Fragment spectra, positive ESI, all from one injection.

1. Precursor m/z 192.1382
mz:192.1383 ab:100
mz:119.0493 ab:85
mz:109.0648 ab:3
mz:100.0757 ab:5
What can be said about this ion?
Ion formula C12H18NO+; adduct and structure open. Class: Benzene and substituted derivatives. Eluted at 77 s.
Assigned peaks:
  100.0757 = C5H10NO+ (C7H8 lost)
  119.0493 = C8H7O+ (C4H11N lost)
  192.1383 = C12H18NO+ precursor

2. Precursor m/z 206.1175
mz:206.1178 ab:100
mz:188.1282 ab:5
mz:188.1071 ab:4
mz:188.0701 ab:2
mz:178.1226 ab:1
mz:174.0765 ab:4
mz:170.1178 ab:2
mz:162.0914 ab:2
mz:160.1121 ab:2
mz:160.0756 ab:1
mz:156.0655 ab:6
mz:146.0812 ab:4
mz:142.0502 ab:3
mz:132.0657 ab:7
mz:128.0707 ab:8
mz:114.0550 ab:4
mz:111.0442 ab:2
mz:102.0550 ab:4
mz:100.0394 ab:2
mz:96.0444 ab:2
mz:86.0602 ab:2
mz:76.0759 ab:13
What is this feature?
Ion formula C12H16NO2+; adduct and structure open. Eluted at 78 s.
Assigned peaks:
  76.0759 = C3H10NO+
  86.0602 = C4H8NO+
  96.0444 = C5H6NO+
  100.0394 = C4H6NO2+
  102.0550 = C4H8NO2+
  111.0442 = C6H7O2+ (C6H9N lost)
  114.0550 = C5H8NO2+ (C7H8 lost)
  128.0707 = C6H10NO2+ (C6H6 lost)
  160.0756 = C10H10NO+ (C2H6O lost)
  160.1121 = C11H14N+ (CH2O2 lost)
  162.0914 = C10H12NO+ (C2H4O lost)
  178.1226 = C11H16NO+ (CO lost)
  188.1071 = C12H14NO+ (H2O lost)
  206.1178 = C12H16NO2+ precursor

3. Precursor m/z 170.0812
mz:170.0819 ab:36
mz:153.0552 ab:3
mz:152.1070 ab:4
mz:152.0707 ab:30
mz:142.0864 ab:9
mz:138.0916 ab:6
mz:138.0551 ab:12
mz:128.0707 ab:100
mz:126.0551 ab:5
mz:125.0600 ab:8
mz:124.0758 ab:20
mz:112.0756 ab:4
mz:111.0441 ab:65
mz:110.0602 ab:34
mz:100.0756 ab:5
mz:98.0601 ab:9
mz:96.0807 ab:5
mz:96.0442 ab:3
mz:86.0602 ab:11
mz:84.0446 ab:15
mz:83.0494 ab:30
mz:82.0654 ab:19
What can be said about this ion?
Ion formula C8H12NO3+; adduct and structure open. Eluted at 81 s.
Assigned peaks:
  82.0654 = C5H8N+ (C3H4O3 lost)
  83.0494 = C5H7O+ (C3H5NO2 lost)
  84.0446 = C4H6NO+ (C4H6O2 lost)
  86.0602 = C4H8NO+ (C4H4O2 lost)
  96.0807 = C6H10N+ (C2H2O3 lost)
  98.0601 = C5H8NO+ (C3H4O2 lost)
  100.0756 = C5H10NO+ (C3H2O2 lost)
  110.0602 = C6H8NO+ (C2H4O2 lost)
  111.0441 = C6H7O2+ (C2H5NO lost)
  124.0758 = C7H10NO+ (CH2O2 lost)
  125.0600 = C7H9O2+ (CH3NO lost)
  126.0551 = C6H8NO2+ (C2H4O lost)
  128.0707 = C6H10NO2+ (C2H2O lost)
  138.0551 = C7H8NO2+ (CH4O lost)
  142.0864 = C7H12NO2+ (CO lost)
  152.0707 = C8H10NO2+ (H2O lost)
  170.0819 = C8H12NO3+ precursor

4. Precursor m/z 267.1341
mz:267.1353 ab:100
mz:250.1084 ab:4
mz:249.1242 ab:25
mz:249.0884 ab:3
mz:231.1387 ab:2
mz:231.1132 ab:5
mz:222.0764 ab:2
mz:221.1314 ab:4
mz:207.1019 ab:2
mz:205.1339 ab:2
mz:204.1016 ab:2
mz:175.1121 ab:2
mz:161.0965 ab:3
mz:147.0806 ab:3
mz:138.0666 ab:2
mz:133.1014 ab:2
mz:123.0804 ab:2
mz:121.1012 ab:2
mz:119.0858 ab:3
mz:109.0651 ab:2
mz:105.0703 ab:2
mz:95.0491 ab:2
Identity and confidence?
Ion formula C13H19N2O4+; adduct and structure open. Eluted at 82 s.
Assigned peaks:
  95.0491 = C6H7O+
  105.0703 = C8H9+
  109.0651 = C7H9O+
  119.0858 = C9H11+
  121.1012 = C9H13+
  123.0804 = C8H11O+
  133.1014 = C10H13+
  147.0806 = C10H11O+
  161.0965 = C11H13O+
  175.1121 = C12H15O+ (CH4N2O3 lost)
  204.1016 = C12H14NO2+ (CH5NO2 lost)
  205.1339 = C12H17N2O+ (CH2O3 lost)
  207.1019 = C12H15O3+ (CH4N2O lost)
  222.0764 = C11H12NO4+ (C2H7N lost)
  231.1132 = C13H15N2O2+ (2 H2O lost)
  249.1242 = C13H17N2O3+ (H2O lost)
  250.1084 = C13H16NO4+ (NH3 lost)
  267.1353 = C13H19N2O4+ precursor

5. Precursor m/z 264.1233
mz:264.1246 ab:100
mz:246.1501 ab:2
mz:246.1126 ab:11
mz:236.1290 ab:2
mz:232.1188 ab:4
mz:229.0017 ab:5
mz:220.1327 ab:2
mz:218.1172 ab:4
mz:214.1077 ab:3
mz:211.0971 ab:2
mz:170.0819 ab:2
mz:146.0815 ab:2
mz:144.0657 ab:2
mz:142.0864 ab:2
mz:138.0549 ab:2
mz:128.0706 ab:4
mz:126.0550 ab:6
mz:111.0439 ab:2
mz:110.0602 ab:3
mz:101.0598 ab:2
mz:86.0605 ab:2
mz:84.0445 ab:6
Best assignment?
Ion formula C14H18NO4+; adduct and structure open. Eluted at 83 s.
Assigned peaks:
  84.0445 = C4H6NO+
  86.0605 = C4H8NO+
  101.0598 = C5H9O2+
  110.0602 = C6H8NO+
  111.0439 = C6H7O2+
  126.0550 = C6H8NO2+
  128.0706 = C6H10NO2+
  138.0549 = C7H8NO2+
  142.0864 = C7H12NO2+
  144.0657 = C6H10NO3+
  146.0815 = C6H12NO3+
  170.0819 = C8H12NO3+ (C6H6O lost)
  211.0971 = C11H15O4+ (C3H3N lost)
  214.1077 = C10H16NO4+ (C4H2 lost)
  218.1172 = C13H16NO2+ (CH2O2 lost)
  220.1327 = C13H18NO2+ (CO2 lost)
  236.1290 = C13H18NO3+ (CO lost)
  246.1126 = C14H16NO3+ (H2O lost)
  264.1246 = C14H18NO4+ precursor

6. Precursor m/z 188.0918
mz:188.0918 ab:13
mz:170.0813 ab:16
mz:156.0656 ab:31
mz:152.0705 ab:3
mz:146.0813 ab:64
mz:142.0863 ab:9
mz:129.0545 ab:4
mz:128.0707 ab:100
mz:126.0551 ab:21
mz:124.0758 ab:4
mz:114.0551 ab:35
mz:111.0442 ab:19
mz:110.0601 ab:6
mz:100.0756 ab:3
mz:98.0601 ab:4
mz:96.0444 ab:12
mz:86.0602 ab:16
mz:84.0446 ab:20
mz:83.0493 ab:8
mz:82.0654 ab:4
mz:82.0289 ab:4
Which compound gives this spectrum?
Ion formula C8H14NO4+; adduct and structure open. Class: Organooxygen compounds. Eluted at 84 s.
Assigned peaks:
  82.0654 = C5H8N+
  83.0493 = C5H7O+
  84.0446 = C4H6NO+
  86.0602 = C4H8NO+
  96.0444 = C5H6NO+ (C3H8O3 lost)
  110.0601 = C6H8NO+ (C2H6O3 lost)
  111.0442 = C6H7O2+ (C2H7NO2 lost)
  114.0551 = C5H8NO2+ (C3H6O2 lost)
  124.0758 = C7H10NO+ (CH2O2 + H2O lost)
  126.0551 = C6H8NO2+ (C2H6O2 lost)
  128.0707 = C6H10NO2+ (C2H4O2 lost)
  129.0545 = C6H9O3+ (C2H5NO lost)
  142.0863 = C7H12NO2+ (CH2O2 lost)
  146.0813 = C6H12NO3+ (C2H2O lost)
  156.0656 = C7H10NO3+ (CH4O lost)
  170.0813 = C8H12NO3+ (H2O lost)
  188.0918 = C8H14NO4+ precursor

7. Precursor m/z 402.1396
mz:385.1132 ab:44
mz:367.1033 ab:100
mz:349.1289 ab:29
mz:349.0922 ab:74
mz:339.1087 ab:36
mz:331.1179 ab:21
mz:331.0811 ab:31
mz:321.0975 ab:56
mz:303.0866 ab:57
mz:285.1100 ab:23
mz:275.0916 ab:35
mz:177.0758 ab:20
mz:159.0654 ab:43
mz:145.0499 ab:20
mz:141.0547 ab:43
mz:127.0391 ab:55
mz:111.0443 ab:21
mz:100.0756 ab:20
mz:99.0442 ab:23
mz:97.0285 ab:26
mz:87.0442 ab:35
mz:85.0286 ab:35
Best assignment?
Ion formula C17H24NO10+; adduct and structure open. Eluted at 84 s.
Assigned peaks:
  85.0286 = C4H5O2+
  87.0442 = C4H7O2+
  97.0285 = C5H5O2+
  99.0442 = C5H7O2+
  111.0443 = C6H7O2+
  127.0391 = C6H7O3+
  141.0547 = C7H9O3+
  145.0499 = C6H9O4+
  159.0654 = C7H11O4+
  177.0758 = C7H13O5+
  275.0916 = C15H15O5+
  303.0866 = C16H15O6+ (CH9NO4 lost)
  321.0975 = C16H17O7+ (CH7NO3 lost)
  331.0811 = C17H15O7+ (H9NO3 lost)
  339.1087 = C16H19O8+ (CH5NO2 lost)
  349.0922 = C17H17O8+ (2 H2O + NH3 lost)
  367.1033 = C17H19O9+ (H2O + NH3 lost)
  385.1132 = C17H21O10+ (NH3 lost)

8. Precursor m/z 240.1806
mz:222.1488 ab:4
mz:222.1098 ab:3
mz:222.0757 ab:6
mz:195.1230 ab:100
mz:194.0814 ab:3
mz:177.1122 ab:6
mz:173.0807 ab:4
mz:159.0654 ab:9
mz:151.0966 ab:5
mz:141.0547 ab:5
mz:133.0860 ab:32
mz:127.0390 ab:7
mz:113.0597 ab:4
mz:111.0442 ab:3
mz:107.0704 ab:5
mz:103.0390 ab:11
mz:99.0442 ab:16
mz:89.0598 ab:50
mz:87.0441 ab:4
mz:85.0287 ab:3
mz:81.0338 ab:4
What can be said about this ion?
Ion C10H26NO5+, likely [M+NH4]+ of C10H22O5; structure open. Class: Organooxygen compounds. Eluted at 85 s.
Assigned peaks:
  81.0338 = C5H5O+
  87.0441 = C4H7O2+
  89.0598 = C4H9O2+
  99.0442 = C5H7O2+
  103.0390 = C4H7O3+
  107.0704 = C4H11O3+
  151.0966 = C6H15O4+ (C4H11NO lost)
  177.1122 = C8H17O4+ (C2H9NO lost)
  195.1230 = C8H19O5+ (C2H7N lost)
Chance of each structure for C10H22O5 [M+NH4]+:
  3,6,9,12-Tetraoxatetradecan-1-ol, CCOCCOCCOCCOCCO: 43%
  none of these: 57%

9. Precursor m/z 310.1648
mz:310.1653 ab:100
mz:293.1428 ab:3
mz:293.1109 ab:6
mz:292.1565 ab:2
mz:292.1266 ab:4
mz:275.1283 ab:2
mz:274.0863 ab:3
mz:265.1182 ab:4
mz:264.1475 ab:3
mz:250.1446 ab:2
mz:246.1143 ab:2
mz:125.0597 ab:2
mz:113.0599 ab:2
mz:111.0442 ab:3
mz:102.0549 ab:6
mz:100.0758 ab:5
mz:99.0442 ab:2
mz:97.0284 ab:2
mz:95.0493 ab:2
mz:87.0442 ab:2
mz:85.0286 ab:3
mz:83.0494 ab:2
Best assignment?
Ion formula C16H24NO5+; adduct and structure open. Another ion of the same compound would help confirm this. Eluted at 86 s.
Assigned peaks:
  83.0494 = C5H7O+
  85.0286 = C4H5O2+
  87.0442 = C4H7O2+
  95.0493 = C6H7O+
  97.0284 = C5H5O2+
  99.0442 = C5H7O2+
  100.0758 = C5H10NO+
  102.0549 = C4H8NO2+
  111.0442 = C6H7O2+
  113.0599 = C6H9O2+
  125.0597 = C7H9O2+
  250.1446 = C14H20NO3+ (C2H4O2 lost)
  275.1283 = C16H19O4+ (H2O + NH3 lost)
  310.1653 = C16H24NO5+ precursor

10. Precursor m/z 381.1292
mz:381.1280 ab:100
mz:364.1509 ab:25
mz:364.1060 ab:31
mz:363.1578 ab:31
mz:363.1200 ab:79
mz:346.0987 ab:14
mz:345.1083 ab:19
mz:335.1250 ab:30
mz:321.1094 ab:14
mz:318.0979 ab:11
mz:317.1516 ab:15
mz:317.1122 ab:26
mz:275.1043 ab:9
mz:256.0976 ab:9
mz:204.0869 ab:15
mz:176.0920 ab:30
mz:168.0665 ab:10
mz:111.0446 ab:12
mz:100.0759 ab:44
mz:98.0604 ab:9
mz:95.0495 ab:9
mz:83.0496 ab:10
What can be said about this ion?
Ion formula C17H21N2O8+; adduct and structure open. Eluted at 93 s.
Assigned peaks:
  83.0496 = C5H7O+
  95.0495 = C6H7O+
  98.0604 = C5H8NO+
  100.0759 = C5H10NO+
  111.0446 = C6H7O2+
  168.0665 = C8H10NO3+
  176.0920 = C7H14NO4+
  204.0869 = C8H14NO5+
  256.0976 = C15H14NO3+
  318.0979 = C16H16NO6+ (CH5NO2 lost)
  321.1094 = C15H17N2O6+ (C2H4O2 lost)
  335.1250 = C16H19N2O6+ (CH2O2 lost)
  345.1083 = C17H17N2O6+ (2 H2O lost)
  363.1200 = C17H19N2O7+ (H2O lost)
  381.1280 = C17H21N2O8+ precursor

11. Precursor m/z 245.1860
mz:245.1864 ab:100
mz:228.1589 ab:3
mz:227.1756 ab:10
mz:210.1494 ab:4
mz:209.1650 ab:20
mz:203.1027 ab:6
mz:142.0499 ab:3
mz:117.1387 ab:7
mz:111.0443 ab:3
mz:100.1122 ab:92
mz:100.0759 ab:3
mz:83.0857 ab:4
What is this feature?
Ion C12H25N2O3+, likely [M+H]+ of C12H24N2O3; structure open. Eluted at 93 s.
Assigned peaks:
  83.0857 = C6H11+
  100.1122 = C6H14N+
  117.1387 = C6H17N2+
  209.1650 = C12H21N2O+ (2 H2O lost)
  210.1494 = C12H20NO2+ (H2O + NH3 lost)
  227.1756 = C12H23N2O2+ (H2O lost)
  245.1864 = C12H25N2O3+ precursor
Chance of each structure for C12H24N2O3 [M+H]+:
  6-(6-aminohexylamino)-6-oxohexanoic acid, NCCCCCCNC(=O)CCCCC(=O)O (in silico): 22%
  none of these: 78%

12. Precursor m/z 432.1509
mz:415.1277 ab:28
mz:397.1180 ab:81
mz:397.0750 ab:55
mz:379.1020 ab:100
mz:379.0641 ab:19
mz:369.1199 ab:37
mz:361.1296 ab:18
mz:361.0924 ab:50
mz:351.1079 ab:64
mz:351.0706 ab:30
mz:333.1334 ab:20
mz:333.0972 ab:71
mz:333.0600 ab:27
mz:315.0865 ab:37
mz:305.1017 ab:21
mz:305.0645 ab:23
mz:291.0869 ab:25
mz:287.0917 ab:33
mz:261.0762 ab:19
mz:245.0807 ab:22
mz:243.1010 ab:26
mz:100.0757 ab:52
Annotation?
Ion formula C18H26NO11+; adduct and structure open. Eluted at 94 s.
Assigned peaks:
  243.1010 = C15H15O3+
  287.0917 = C16H15O5+
  291.0869 = C15H15O6+
  305.1017 = C16H17O6+
  315.0865 = C17H15O6+
  333.0600 = C16H13O8+ (C2H13NO3 lost)
  333.0972 = C17H17O7+ (CH9NO4 lost)
  351.0706 = C16H15O9+ (C2H11NO2 lost)
  351.1079 = C17H19O8+ (CH7NO3 lost)
  361.0924 = C18H17O8+ (H9NO3 lost)
  379.1020 = C18H19O9+ (2 H2O + NH3 lost)

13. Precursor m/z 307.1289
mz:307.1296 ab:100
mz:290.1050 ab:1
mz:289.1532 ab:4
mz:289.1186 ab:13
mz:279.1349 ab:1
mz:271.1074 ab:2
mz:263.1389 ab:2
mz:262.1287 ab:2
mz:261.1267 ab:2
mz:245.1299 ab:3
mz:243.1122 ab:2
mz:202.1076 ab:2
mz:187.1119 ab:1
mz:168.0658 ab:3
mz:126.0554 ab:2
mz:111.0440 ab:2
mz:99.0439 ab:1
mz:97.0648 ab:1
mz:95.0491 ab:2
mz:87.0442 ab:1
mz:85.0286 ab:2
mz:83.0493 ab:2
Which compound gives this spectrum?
Ion formula C15H19N2O5+; adduct and structure open. Eluted at 97 s.
Assigned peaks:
  83.0493 = C5H7O+
  85.0286 = C4H5O2+
  87.0442 = C4H7O2+
  95.0491 = C6H7O+
  97.0648 = C6H9O+
  99.0439 = C5H7O2+
  111.0440 = C6H7O2+
  126.0554 = C6H8NO2+
  168.0658 = C8H10NO3+
  187.1119 = C13H15O+
  202.1076 = C9H16NO4+
  243.1122 = C14H15N2O2+ (CH2O2 + H2O lost)
  263.1389 = C14H19N2O3+ (CO2 lost)
  271.1074 = C15H15N2O3+ (2 H2O lost)
  279.1349 = C14H19N2O4+ (CO lost)
  289.1186 = C15H17N2O4+ (H2O lost)
  307.1296 = C15H19N2O5+ precursor

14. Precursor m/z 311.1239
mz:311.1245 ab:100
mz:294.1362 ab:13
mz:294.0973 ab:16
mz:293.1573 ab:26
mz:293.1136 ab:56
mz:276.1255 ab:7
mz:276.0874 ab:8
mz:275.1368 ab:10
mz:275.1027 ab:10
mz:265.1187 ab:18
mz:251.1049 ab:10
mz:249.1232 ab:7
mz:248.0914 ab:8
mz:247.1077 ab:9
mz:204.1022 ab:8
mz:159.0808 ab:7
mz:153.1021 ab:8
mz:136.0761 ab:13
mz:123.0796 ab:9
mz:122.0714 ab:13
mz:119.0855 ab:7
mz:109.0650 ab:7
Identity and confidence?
Ion formula C14H19N2O6+; adduct and structure open. Eluted at 100 s.
Assigned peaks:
  109.0650 = C7H9O+
  119.0855 = C9H11+
  136.0761 = C8H10NO+
  153.1021 = C8H13N2O+
  159.0808 = C11H11O+
  204.1022 = C12H14NO2+
  247.1077 = C13H15N2O3+ (CH2O2 + H2O lost)
  248.0914 = C13H14NO4+ (CH5NO2 lost)
  249.1232 = C13H17N2O3+ (CH2O3 lost)
  265.1187 = C13H17N2O4+ (CH2O2 lost)
  275.1027 = C14H15N2O4+ (2 H2O lost)
  276.0874 = C14H14NO5+ (H2O + NH3 lost)
  293.1136 = C14H17N2O5+ (H2O lost)
  294.0973 = C14H16NO6+ (NH3 lost)
  311.1245 = C14H19N2O6+ precursor

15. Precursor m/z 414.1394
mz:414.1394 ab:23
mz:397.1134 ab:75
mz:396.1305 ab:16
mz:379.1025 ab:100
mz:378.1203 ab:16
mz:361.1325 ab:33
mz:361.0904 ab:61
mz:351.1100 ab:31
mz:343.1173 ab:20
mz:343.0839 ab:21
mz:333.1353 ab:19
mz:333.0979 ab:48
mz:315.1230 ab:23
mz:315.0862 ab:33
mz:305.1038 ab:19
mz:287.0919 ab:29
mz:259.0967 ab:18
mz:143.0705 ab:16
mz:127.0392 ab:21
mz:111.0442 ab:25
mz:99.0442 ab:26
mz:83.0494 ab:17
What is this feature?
Ion C18H24NO10+, likely [M+NH4]+ of C18H20O10; structure open. Eluted at 101 s.
Assigned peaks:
  83.0494 = C5H7O+
  99.0442 = C5H7O2+
  111.0442 = C6H7O2+
  127.0392 = C6H7O3+
  143.0705 = C7H11O3+
  259.0967 = C15H15O4+
  287.0919 = C16H15O5+
  315.0862 = C17H15O6+ (CH9NO4 lost)
  333.0979 = C17H17O7+ (CH7NO3 lost)
  379.1025 = C18H19O9+ (H2O + NH3 lost)
  396.1305 = C18H22NO9+ (H2O lost)
  397.1134 = C18H21O10+ (NH3 lost)
  414.1394 = C18H24NO10+ precursor

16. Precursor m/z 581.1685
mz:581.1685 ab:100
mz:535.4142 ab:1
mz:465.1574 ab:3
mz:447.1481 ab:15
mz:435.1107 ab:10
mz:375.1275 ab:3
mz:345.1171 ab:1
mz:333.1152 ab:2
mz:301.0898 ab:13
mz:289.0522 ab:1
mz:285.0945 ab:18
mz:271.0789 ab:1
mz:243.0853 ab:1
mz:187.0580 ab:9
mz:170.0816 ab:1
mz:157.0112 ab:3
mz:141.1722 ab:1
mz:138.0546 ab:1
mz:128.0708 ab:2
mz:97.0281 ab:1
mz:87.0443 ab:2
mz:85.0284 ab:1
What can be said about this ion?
Ion C21H34NaO17+, likely [M+Na]+ of C21H34O17; structure open. Eluted at 103 s.
Assigned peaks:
  85.0284 = C4H5O2+
  87.0443 = C4H7O2+
  97.0281 = C5H5O2+
  157.0112 = C4H6NaO5+
  187.0580 = C6H12NaO5+
  271.0789 = C10H16NaO7+
  285.0945 = C11H18NaO7+
  301.0898 = C11H18NaO8+
  333.1152 = C12H22NaO9+
  345.1171 = C13H22NaO9+
  375.1275 = C14H24NaO10+
  435.1107 = C15H24NaO13+
  447.1481 = C17H28NaO12+
  465.1574 = C17H30NaO13+
  581.1685 = C21H34NaO17+ precursor

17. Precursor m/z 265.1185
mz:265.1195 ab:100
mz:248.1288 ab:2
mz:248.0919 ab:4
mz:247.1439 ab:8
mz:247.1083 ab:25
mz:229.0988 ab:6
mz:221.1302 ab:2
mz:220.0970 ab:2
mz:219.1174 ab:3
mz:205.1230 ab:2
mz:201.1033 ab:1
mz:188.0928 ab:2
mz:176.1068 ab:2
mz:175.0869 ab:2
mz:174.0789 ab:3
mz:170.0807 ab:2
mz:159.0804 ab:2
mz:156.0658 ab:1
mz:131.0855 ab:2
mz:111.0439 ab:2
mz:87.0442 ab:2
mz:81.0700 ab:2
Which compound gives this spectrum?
Ion formula C13H17N2O4+; adduct and structure open. Eluted at 103 s.
Assigned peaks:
  81.0700 = C6H9+
  87.0442 = C4H7O2+
  111.0439 = C6H7O2+
  131.0855 = C10H11+
  156.0658 = C7H10NO3+
  159.0804 = C11H11O+
  170.0807 = C8H12NO3+ (C5H5NO lost)
  174.0789 = C10H10N2O+•
  175.0869 = C10H11N2O+ (C3H6O3 lost)
  176.1068 = C11H14NO+ (C2H3NO3 lost)
  188.0928 = C8H14NO4+ (C5H3N lost)
  201.1033 = C12H13N2O+ (CH2O2 + H2O lost)
  220.0970 = C12H14NO3+ (CH3NO lost)
  247.1083 = C13H15N2O3+ (H2O lost)
  248.0919 = C13H14NO4+ (NH3 lost)
  265.1195 = C13H17N2O4+ precursor

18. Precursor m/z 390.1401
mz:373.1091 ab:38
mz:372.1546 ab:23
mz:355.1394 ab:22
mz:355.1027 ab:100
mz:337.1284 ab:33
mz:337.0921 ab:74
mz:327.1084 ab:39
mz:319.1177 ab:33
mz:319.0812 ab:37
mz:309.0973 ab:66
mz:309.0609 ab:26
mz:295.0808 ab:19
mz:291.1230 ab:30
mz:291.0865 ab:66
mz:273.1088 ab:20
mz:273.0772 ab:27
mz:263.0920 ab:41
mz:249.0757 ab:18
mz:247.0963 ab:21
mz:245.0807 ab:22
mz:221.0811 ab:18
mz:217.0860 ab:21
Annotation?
Ion C16H24NO10+, likely [M+NH4]+ of C16H20O10; structure open. Eluted at 104 s.
Assigned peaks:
  217.0860 = C13H13O3+
  221.0811 = C12H13O4+
  245.0807 = C14H13O4+
  247.0963 = C14H15O4+
  249.0757 = C13H13O5+
  263.0920 = C14H15O5+
  291.0865 = C15H15O6+ (CH9NO4 lost)
  295.0808 = C14H15O7+ (C2H9NO3 lost)
  309.0609 = C14H13O8+ (C2H11NO2 lost)
  309.0973 = C15H17O7+ (CH7NO3 lost)
  319.0812 = C16H15O7+ (H9NO3 lost)
  327.1084 = C15H19O8+ (CH5NO2 lost)
  337.0921 = C16H17O8+ (2 H2O + NH3 lost)
  355.1027 = C16H19O9+ (H2O + NH3 lost)

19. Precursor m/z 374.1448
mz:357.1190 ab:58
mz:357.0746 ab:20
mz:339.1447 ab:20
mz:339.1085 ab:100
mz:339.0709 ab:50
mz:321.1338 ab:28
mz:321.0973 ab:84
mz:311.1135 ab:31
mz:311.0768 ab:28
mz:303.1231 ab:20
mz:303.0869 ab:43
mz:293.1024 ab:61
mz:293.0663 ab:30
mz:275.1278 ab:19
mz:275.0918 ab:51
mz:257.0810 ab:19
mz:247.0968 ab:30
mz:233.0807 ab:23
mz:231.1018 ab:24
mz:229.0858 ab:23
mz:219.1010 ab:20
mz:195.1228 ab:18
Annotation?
Ion C16H24NO9+, likely [M+NH4]+ of C16H20O9; structure open. Eluted at 105 s.
Assigned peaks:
  195.1228 = C8H19O5+
  219.1010 = C13H15O3+
  229.0858 = C14H13O3+
  231.1018 = C14H15O3+
  233.0807 = C13H13O4+
  247.0968 = C14H15O4+
  257.0810 = C15H13O4+
  275.0918 = C15H15O5+ (CH9NO4 lost)
  293.0663 = C14H13O7+ (C2H11NO2 lost)
  293.1024 = C15H17O6+ (CH7NO3 lost)
  303.0869 = C16H15O6+ (H9NO3 lost)
  311.0768 = C14H15O8+ (C2H9NO lost)
  311.1135 = C15H19O7+ (CH5NO2 lost)
  321.0973 = C16H17O7+ (2 H2O + NH3 lost)
  339.1085 = C16H19O8+ (H2O + NH3 lost)
  357.1190 = C16H21O9+ (NH3 lost)

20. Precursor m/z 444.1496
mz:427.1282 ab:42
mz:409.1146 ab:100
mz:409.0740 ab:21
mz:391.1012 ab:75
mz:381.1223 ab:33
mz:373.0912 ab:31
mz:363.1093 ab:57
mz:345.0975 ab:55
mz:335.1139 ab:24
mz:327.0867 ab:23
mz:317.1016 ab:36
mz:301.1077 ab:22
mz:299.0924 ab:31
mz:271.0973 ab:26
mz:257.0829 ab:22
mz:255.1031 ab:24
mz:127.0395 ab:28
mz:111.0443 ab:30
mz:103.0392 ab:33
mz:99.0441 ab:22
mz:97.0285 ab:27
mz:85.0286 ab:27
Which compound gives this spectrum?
Ion C19H26NO11+, likely [M+NH4]+ of C19H22O11; structure open. Eluted at 105 s.
Assigned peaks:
  85.0286 = C4H5O2+
  97.0285 = C5H5O2+
  99.0441 = C5H7O2+
  103.0392 = C4H7O3+
  111.0443 = C6H7O2+
  127.0395 = C6H7O3+
  271.0973 = C16H15O4+
  299.0924 = C17H15O5+
  301.1077 = C17H17O5+
  317.1016 = C17H17O6+
  327.0867 = C18H15O6+
  335.1139 = C17H19O7+
  345.0975 = C18H17O7+ (CH9NO4 lost)
  373.0912 = C19H17O8+ (H9NO3 lost)
  409.1146 = C19H21O10+ (H2O + NH3 lost)

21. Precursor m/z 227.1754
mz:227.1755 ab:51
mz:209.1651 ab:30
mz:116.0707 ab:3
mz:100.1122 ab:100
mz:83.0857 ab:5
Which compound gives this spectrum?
Ion formula C12H23N2O2+; adduct and structure open. Eluted at 106 s.
Assigned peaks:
  83.0857 = C6H11+
  100.1122 = C6H14N+
  209.1651 = C12H21N2O+ (H2O lost)
  227.1755 = C12H23N2O2+ precursor

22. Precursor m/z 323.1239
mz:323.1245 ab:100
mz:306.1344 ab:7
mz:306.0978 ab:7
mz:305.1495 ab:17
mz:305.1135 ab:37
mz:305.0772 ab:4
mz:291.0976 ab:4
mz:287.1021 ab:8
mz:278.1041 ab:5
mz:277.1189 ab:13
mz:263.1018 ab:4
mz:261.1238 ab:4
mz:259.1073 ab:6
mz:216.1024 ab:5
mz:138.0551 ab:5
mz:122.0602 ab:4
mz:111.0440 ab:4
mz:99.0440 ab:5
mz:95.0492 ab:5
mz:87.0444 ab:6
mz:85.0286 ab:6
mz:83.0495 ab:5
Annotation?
Ion formula C15H19N2O6+; adduct and structure open. Eluted at 106 s.
Assigned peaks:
  83.0495 = C5H7O+
  85.0286 = C4H5O2+
  87.0444 = C4H7O2+
  95.0492 = C6H7O+
  99.0440 = C5H7O2+
  111.0440 = C6H7O2+
  122.0602 = C7H8NO+
  138.0551 = C7H8NO2+
  216.1024 = C13H14NO2+
  259.1073 = C14H15N2O3+ (CH2O2 + H2O lost)
  261.1238 = C14H17N2O3+ (CH2O3 lost)
  277.1189 = C14H17N2O4+ (CH2O2 lost)
  287.1021 = C15H15N2O4+ (2 H2O lost)
  291.0976 = C14H15N2O5+ (CH4O lost)
  305.1135 = C15H17N2O5+ (H2O lost)
  306.0978 = C15H16NO6+ (NH3 lost)
  323.1245 = C15H19N2O6+ precursor

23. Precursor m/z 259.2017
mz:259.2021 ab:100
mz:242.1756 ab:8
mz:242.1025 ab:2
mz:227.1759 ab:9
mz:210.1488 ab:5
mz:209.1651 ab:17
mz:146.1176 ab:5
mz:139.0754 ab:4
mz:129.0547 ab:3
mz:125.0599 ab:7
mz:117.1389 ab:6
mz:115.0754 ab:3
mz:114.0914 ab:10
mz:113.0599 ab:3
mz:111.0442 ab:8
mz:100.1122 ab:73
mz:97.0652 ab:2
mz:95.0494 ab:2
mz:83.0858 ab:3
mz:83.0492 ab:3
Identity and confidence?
Ion C13H27N2O3+, likely [M+H]+ of C13H26N2O3; structure open. Class: Fatty Acyls. Eluted at 107 s.
Assigned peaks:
  83.0492 = C5H7O+
  83.0858 = C6H11+
  100.1122 = C6H14N+
  111.0442 = C6H7O2+
  113.0599 = C6H9O2+
  114.0914 = C6H12NO+
  117.1389 = C6H17N2+
  125.0599 = C7H9O2+
  129.0547 = C6H9O3+
  139.0754 = C8H11O2+
  146.1176 = C7H16NO2+
  209.1651 = C12H21N2O+ (CH6O2 lost)
  210.1488 = C12H20NO2+ (CH7NO lost)
  227.1759 = C12H23N2O2+ (CH4O lost)
  242.1756 = C13H24NO3+ (NH3 lost)
  259.2021 = C13H27N2O3+ precursor
Chance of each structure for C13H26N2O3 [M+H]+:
  methyl 6-(6-aminohexylamino)-6-oxohexanoate, COC(=O)CCCCC(=O)NCCCCCCN: 45%
  7-(6-aminohexylamino)-7-oxoheptanoic acid, NCCCCCCNC(=O)CCCCCC(=O)O: 18%
  none of these: 37%

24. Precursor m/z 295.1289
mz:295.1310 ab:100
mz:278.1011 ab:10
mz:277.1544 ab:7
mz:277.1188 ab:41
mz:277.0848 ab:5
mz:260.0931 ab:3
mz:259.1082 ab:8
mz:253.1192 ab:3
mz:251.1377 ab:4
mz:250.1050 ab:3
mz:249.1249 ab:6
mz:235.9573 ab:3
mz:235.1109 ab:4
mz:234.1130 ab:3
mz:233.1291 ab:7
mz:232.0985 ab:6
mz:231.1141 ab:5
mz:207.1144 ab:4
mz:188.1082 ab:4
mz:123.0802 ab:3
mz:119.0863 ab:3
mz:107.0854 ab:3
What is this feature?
Ion formula C14H19N2O5+; adduct and structure open. Eluted at 108 s.
Assigned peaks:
  107.0854 = C8H11+
  119.0863 = C9H11+
  123.0802 = C8H11O+
  188.1082 = C12H14NO+
  233.1291 = C13H17N2O2+ (CH2O3 lost)
  234.1130 = C13H16NO3+ (CH3NO2 lost)
  253.1192 = C12H17N2O4+ (C2H2O lost)
  259.1082 = C14H15N2O3+ (2 H2O lost)
  277.1188 = C14H17N2O4+ (H2O lost)
  295.1310 = C14H19N2O5+ precursor

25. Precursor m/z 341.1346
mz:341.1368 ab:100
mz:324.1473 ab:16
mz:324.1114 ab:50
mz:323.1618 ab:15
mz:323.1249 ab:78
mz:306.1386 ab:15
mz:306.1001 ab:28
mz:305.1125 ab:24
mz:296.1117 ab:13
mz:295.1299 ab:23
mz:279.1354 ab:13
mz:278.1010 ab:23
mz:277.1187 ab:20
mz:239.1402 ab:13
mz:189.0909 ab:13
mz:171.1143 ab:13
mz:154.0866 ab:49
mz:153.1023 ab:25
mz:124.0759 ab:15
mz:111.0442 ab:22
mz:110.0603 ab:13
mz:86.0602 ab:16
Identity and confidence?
Ion formula C15H21N2O7+; adduct and structure open. Eluted at 110 s.
Assigned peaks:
  86.0602 = C4H8NO+
  110.0603 = C6H8NO+
  111.0442 = C6H7O2+
  124.0759 = C7H10NO+
  153.1023 = C8H13N2O+
  154.0866 = C8H12NO2+
  189.0909 = C12H13O2+
  239.1402 = C12H19N2O3+
  277.1187 = C14H17N2O4+ (CH2O2 + H2O lost)
  295.1299 = C14H19N2O5+ (CH2O2 lost)
  323.1249 = C15H19N2O6+ (H2O lost)
  341.1368 = C15H21N2O7+ precursor

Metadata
Source given for the study: environmental samples
MS platform: Q Exactive
Study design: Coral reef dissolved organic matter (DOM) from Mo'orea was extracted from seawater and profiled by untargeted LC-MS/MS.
Material: seawater DOM (PPL extract)
Method: Q Exactive LC-MS/MS, PPL extract
Setting: coral reef, Mo'orea
Dataset: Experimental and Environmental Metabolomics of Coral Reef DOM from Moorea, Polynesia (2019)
